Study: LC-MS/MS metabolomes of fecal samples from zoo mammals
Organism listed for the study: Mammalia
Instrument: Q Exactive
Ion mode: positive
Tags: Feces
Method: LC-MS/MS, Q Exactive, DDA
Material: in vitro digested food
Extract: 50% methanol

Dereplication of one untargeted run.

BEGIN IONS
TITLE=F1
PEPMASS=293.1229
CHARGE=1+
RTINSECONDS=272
52.9218 52
57.0337 77 C3H5O+
71.0492 348 C4H7O+
83.0492 133 C5H7O+
85.0285 999 C4H5O2+
111.0445 224 C6H7O2+ (C6H14O6 lost)
129.0546 351 C6H9O3+ (C6H12O5 lost)
153.0542 127 C8H9O3+ (C4H12O5 lost)
157.0509 74
183.9513 63
229.0745 124
275.1130 82 C12H19O7+ (H2O lost)
END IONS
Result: Ion formula C12H21O8+; adduct and structure open. Estimated probability 1.00.

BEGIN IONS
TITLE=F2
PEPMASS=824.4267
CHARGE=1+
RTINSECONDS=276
69.0336 57 C4H5O+
81.0698 34
85.0284 999 C4H5O2+
91.0390 35
95.0855 28
97.0285 231 C5H5O2+
109.0283 84 C6H5O2+
121.1011 86 C9H13+
127.0389 429 C6H7O3+
145.0496 744 C6H9O4+
149.1323 89 C11H17+
163.0605 130 C6H11O5+
163.1476 25
END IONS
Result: Ion C38H66NO18+, likely [M+NH4]+ of C38H62O18; structure open. Class: Prenol lipids. Estimated probability 0.92.
Candidates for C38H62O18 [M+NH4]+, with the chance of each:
  15% CC1CCC(C)(C(=O)OC2OC(CO)C(O)C(O)C2O)C2CCC34CCC(OC5OC(CO)C(O)C(O)C5OC5OC(CO)C(O)C(O)C5O)(CCC3C12C)C4
  6% CC1CC23CCC4C(C)(C(=O)OC5OC(CO)C(O)C(O)C5O)CCCC4(C)C2CCC1(OC1OC(CO)C(O)C(O)C1OC1OC(CO)C(O)C(O)C1O)C3
  79% not listed

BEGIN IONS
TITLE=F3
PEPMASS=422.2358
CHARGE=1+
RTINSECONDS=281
81.0699 495 C6H9+
88.0394 324 C3H6NO2+
93.0699 236 C7H9+
95.0853 444 C7H11+
105.0698 240 C8H9+
107.0855 434 C8H11+
109.1012 348 C8H13+
119.0856 538 C9H11+
121.1011 523 C9H13+
122.0272 329 C3H8NO2S+
125.0422 344 C7H9S+
132.0114 320 C4H6NO2S+
133.1015 317 C10H13+
135.1166 221 C10H15+
145.1010 335 C11H13+
147.1172 263 C11H15+
149.1323 223 C11H17+
158.0269 382 C6H8NO2S+
159.1169 561 C12H15+
161.1326 592 C12H17+
163.1479 476 C12H19+
171.1170 214 C13H15+
172.0424 268 C7H10NO2S+
173.1319 260 C13H17+
186.0582 315 C8H12NO2S+
187.1483 288 C14H19+
189.1642 435 C14H21+
199.1480 203 C15H19+
201.1639 194 C15H21+
203.1788 355 C15H23+
227.1792 999 C17H23+ (C6H13NO4S lost)
232.0636 251 C9H14NO4S+ (C14H22 lost)
255.2101 283 C19H27+ (C4H9NO4S lost)
259.1496 269
301.2160 861 C20H29O2+ (C3H7NO2S lost)
422.2339 259 C23H36NO4S+ (precursor)
END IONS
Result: Ion C23H36NO4S+, likely [M+H]+ of C23H35NO4S; structure open. Estimated probability 0.76.

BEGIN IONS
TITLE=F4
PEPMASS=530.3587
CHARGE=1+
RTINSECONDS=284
83.9649 54
95.9233 57
110.0712 380 C5H8N3+
122.1029 67
156.0769 999 C6H10N3O2+
265.2921 67
339.2697 75
385.7126 69
494.3375 451 C30H44N3O3+ (2 H2O lost)
512.3502 492
530.3575 142 C30H48N3O5+ (precursor)
END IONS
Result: Neutral formula C30H47N3O5 ([M+H]+); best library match His-CDCA, SMILES CC(CCC(=O)NC(Cc1c[nH]cn1)C(=O)O)C1CCC2C3C(O)CC4CC(O)CCC4(C)C3CCC12C. The spectrum does not separate it from His-DCA (CC(CCC(=O)NC(Cc1c[nH]cn1)C(=O)O)C1CCC2C3CCC4CC(O)CCC4(C)C3CC(O)C12C).

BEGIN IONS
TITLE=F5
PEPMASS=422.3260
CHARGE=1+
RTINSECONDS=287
81.0700 89 C6H9+
93.0701 62 C7H9+
95.0856 73 C7H11+
107.0857 34
113.0597 999 C6H9O2+
119.0854 60 C9H11+
121.1013 104 C9H13+
122.0272 25
133.1014 37
141.0544 57 C7H9O3+
143.0706 35
145.1006 31
147.1171 29
159.1167 37
161.1329 65 C12H17+
209.1162 25
227.1789 78 C17H23+ (C8H21NO4 lost)
277.1801 26
301.2172 30
345.2425 108 C22H33O3+ (C3H11NO lost)
422.3248 154 C25H44NO4+ (precursor)
END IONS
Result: Ion formula C25H44NO4+; adduct and structure open. Class: Prenol lipids. Estimated probability 0.99.

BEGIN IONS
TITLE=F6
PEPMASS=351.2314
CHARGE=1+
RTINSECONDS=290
81.0700 15 C6H9+
93.0697 32 C7H9+
95.0852 40 C7H11+
107.0857 73 C8H11+
125.0592 20 C7H9O2+
143.0857 15 C11H11+
147.1170 51 C11H15+
155.0855 14 C12H11+ (C12H20O2 lost)
157.1011 36 C12H13+ (C12H18O2 lost)
159.1160 17 C12H15+ (C12H16O2 lost)
197.1330 46 C15H17+ (C9H14O2 lost)
203.1073 14 C13H15O2+ (C11H16 lost)
209.1331 16 C16H17+ (C8H14O2 lost)
211.1479 64 C16H19+ (C8H12O2 lost)
213.1271 21 C15H17O+ (C9H14O lost)
213.1637 20 C16H21+ (C8H10O2 lost)
223.1476 39 C17H19+ (C7H12O2 lost)
225.1274 49 C16H17O+ (C8H14O lost)
225.1639 103 C17H21+ (C7H10O2 lost)
235.1481 37 C18H19+ (C6H12O2 lost)
237.1274 15 C17H17O+ (C7H14O lost)
237.1634 16 C18H21+ (C6H10O2 lost)
241.1212 80 C16H17O2+ (C8H14 lost)
243.1376 64 C16H19O2+ (C8H12 lost)
251.1425 16 C18H19O+ (C6H12O lost)
253.1589 36 C18H21O+ (C6H10O lost)
255.1390 31
257.1533 32 C17H21O2+ (C7H10 lost)
269.1540 72 C18H21O2+ (C6H10 lost)
295.1697 17 C20H23O2+ (C4H8 lost)
305.2254 70 C23H29+ (CH2O2 lost)
309.1869 27
315.2101 20 C24H27+ (2 H2O lost)
323.2365 186 C23H31O+ (CO lost)
333.2206 158 C24H29O+ (H2O lost)
351.2317 999 C24H31O2+ (precursor)
END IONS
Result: Ion formula C24H31O2+; adduct and structure open. Class: Steroids and steroid derivatives. Estimated probability 1.00.

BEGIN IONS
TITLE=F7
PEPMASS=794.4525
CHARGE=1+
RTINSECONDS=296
57.0338 27
67.0544 28
71.0492 353 C4H7O+
75.0440 78 C3H7O2+
81.0700 136 C6H9+
83.0491 115 C5H7O+
85.0284 999 C4H5O2+
93.0699 81 C7H9+
95.0854 124 C7H11+
97.0282 71 C5H5O2+
105.0697 92 C8H9+
107.0858 116 C8H11+
109.1011 141 C8H13+
111.0441 88 C6H7O2+
119.0857 107 C9H11+
121.1012 159 C9H13+
123.1167 58 C9H15+
127.0385 107 C6H7O3+
129.0546 437 C6H9O3+
133.1011 52 C10H13+
135.1169 59 C10H15+
145.0491 119 C6H9O4+
145.1016 23
147.0650 148 C6H11O4+
147.1167 83 C11H15+
149.1322 126 C11H17+
159.1169 116 C12H15+
161.1323 109 C12H17+
163.1483 62 C12H19+
173.1326 28
175.1481 50 C13H19+
177.1636 64 C13H21+
189.1635 44 C14H21+
201.1631 24
215.1783 112
271.2411 66 C20H31+
END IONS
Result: Ion C38H68NO16+, likely [M+NH4]+ of C38H64O16; structure open. Class: Prenol lipids. Estimated probability 0.99.

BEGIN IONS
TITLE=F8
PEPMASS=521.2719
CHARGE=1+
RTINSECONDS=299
185.0418 19 C6H10NaO5+
203.0524 173 C6H12NaO6+
245.1857 5
299.0735 141 C11H16NaO8+
300.0805 56
341.2091 41 C20H30NaO3+ (C6H12O6 lost)
359.2186 196 C20H32NaO4+ (C6H10O5 lost)
360.2236 15
461.2513 18 C24H38NaO7+ (C2H4O2 lost)
503.2610 45 C26H40NaO8+ (H2O lost)
521.2716 999 C26H42NaO9+ (precursor)
END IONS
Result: Ion C26H42NaO9+, likely [M+Na]+ of C26H42O9; structure open. Estimated probability 0.97.
